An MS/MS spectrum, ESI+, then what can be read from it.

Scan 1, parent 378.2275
- Strong (over 20%): 378.2275 [C21H32NO5+ (precursor)], 334.2012 [C19H28NO4+], 191.0941 [C11H13NO2+•]
- Weak (up to 20%): 176.0705 [C10H10NO2+], 149.0599 [C9H9O2+], 173.0599 [C11H9O2+], 178.0860 [C10H12NO2+], 70.0660 [C4H8N+], 86.0970 [C5H12N+], 161.0596 [C10H9O2+], 335.2032, 175.0755 [C11H11O2+], 120.0807 [C8H10N+], 81.0706 [C6H9+]
Result: Best ion formula, uncertain: C21H32NO5+. CE 27.5.

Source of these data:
Source given for the study: Portulaca oleracea
Mass spectrometer: Q Exactive
Data set: Reference metabolome of Portulaca oleracea, several tissues, redundant spectra removed
